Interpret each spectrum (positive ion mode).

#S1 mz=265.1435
91.054 | 14 <C7H7+>
105.070 | 21 <C8H9+>
109.065 | 14 <C7H9O+>
115.054 | 8 <C9H7+>
119.049 | 8 <C8H7O+>
123.081 | 18 <C8H11O+>
127.039 | 50 <C6H7O3+>
133.065 | 26 <C9H9O+>
147.044 | 16 <C9H7O2+>
161.060 | 96 <C10H9O2+>
163.075 | 11 <C10H11O2+>
177.127 | 8 <C12H17O+ loss of C3H4O3>
178.062 | 9
179.070 | 15 <C10H11O3+ loss of C5H10O>
191.070 | 13 <C11H11O3+ loss of C4H10O>
193.086 | 100 <C11H13O3+ loss of C4H8O>
205.122 | 9 <C13H17O2+ loss of C2H4O2>
215.107 | 16 <C14H15O2+ loss of CH6O2>
219.138 | 8 <C14H19O2+ loss of CH2O2>
233.117 | 9 <C14H17O3+ loss of CH4O>
247.133 | 34 <C15H19O3+ loss of H2O>
265.144 | 32 <C15H21O4+ (precursor)>
The ion is C15H21O4+. Elutes at 362 s.

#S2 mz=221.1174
85.029 | 16 <C4H5O2+>
93.070 | 5 <C7H9+>
95.086 | 25 <C7H11+>
105.070 | 5 <C8H9+>
119.086 | 8 <C9H11+>
121.065 | 17 <C8H9O+>
133.101 | 10 <C10H13+ loss of C3H4O3>
135.081 | 6 <C9H11O+ loss of C4H6O2>
137.060 | 7 <C8H9O2+ loss of C5H8O>
137.096 | 100 <C9H13O+ loss of C4H4O2>
147.080 | 5 <C10H11O+ loss of C3H6O2>
147.117 | 7 <C11H15+ loss of C2H2O3>
157.101 | 5 <C12H13+ loss of CH2O2 + H2O>
161.060 | 8 <C10H9O2+ loss of C3H8O>
161.096 | 20 <C11H13O+ loss of C2H4O2>
163.075 | 41 <C10H11O2+ loss of C3H6O>
175.112 | 20 <C12H15O+ loss of CH2O2>
179.107 | 13 <C11H15O2+ loss of C2H2O>
193.122 | 5 <C12H17O2+ loss of CO>
203.070 | 5
203.106 | 27 <C13H15O2+ loss of H2O>
221.117 | 60 <C13H17O3+ (precursor)>
The ion is C13H17O3+. Elutes at 363 s.

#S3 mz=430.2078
109.065 | 35 <C7H9O+>
123.080 | 28 <C8H11O+>
149.097 | 28 <C10H13O+>
151.075 | 27 <C9H11O2+>
271.133 | 31 <C17H19O3+>
289.144 | 33 <C17H21O4+>
299.128 | 28 <C18H19O4+>
317.138 | 44 <C18H21O5+>
331.154 | 48 <C19H23O5+ loss of CH9NO4>
335.149 | 53 <C18H23O6+ loss of C2H9NO3>
345.134 | 28 <C19H21O6+ loss of CH11NO3>
349.165 | 64 <C19H25O6+ loss of CH7NO3>
353.160 | 32 <C18H25O7+ loss of C2H7NO2>
359.147 | 33
363.144 | 41 <C19H23O7+ loss of CH9NO2>
367.177 | 47
377.159 | 79
377.203 | 28
381.156 | 36
395.131 | 31
395.171 | 100 <C20H27O8+ loss of H2O + NH3>
413.185 | 30
C20H32NO9+; most likely C20H28O9 as [M+NH4]+. No structure assigned. Elutes at 360 s.

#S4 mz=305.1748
109.065 | 14 <C7H9O+>
121.065 | 14 <C8H9O+>
135.081 | 13 <C9H11O+>
137.060 | 23 <C8H9O2+>
157.101 | 18 <C12H13+>
161.096 | 15 <C11H13O+>
163.076 | 14 <C10H11O2+>
187.112 | 20 <C13H15O+>
199.112 | 18 <C14H15O+>
203.107 | 18 <C13H15O2+>
217.122 | 14 <C14H17O2+ loss of C4H8O2>
221.118 | 14 <C13H17O3+ loss of C5H8O>
227.143 | 17 <C16H19O+ loss of C2H6O3>
241.123 | 14 <C16H17O2+ loss of C2H8O2>
245.115 | 14
245.154 | 18 <C16H21O2+ loss of C2H4O2>
247.133 | 21 <C15H19O3+ loss of C3H6O>
259.132 | 17
269.153 | 18 <C18H21O2+ loss of 2 H2O>
287.129 | 21
287.164 | 37 <C18H23O3+ loss of H2O>
305.175 | 100 <C18H25O4+ (precursor)>
The ion is C18H25O4+. Elutes at 363 s.

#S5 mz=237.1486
93.070 | 3 <C7H9+>
99.044 | 3 <C5H7O2+>
107.086 | 3 <C8H11+>
109.065 | 4 <C7H9O+>
119.086 | 2 <C9H11+>
121.065 | 5 <C8H9O+>
131.086 | 4 <C10H11+>
133.101 | 3 <C10H13+>
135.080 | 5 <C9H11O+>
137.060 | 5 <C8H9O2+>
139.075 | 3 <C8H11O2+ loss of C6H10O>
144.093 | 2
151.075 | 2 <C9H11O2+ loss of C5H10O>
159.117 | 28 <C12H15+ loss of C2H6O3>
161.096 | 2 <C11H13O+ loss of C3H8O2>
163.075 | 9 <C10H11O2+ loss of C4H10O>
173.133 | 3 <C13H17+ loss of CH2O2 + H2O>
177.127 | 9 <C12H17O+ loss of C2H4O2>
181.086 | 15 <C10H13O3+ loss of C4H8>
201.127 | 2 <C14H17O+ loss of 2 H2O>
219.138 | 8 <C14H19O2+ loss of H2O>
237.149 | 100 <C14H21O3+ (precursor)>
C14H21O3+; most likely C14H20O3 as [M+H]+. No structure assigned. Elutes at 358 s.

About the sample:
Source given for the study: Ocean Environmental Samples
Mass spectrometer: Q Exactive
Method: Q Exactive LC-MS
Title: 220420 PlumesBlooms EnvMetabOrbi
Repository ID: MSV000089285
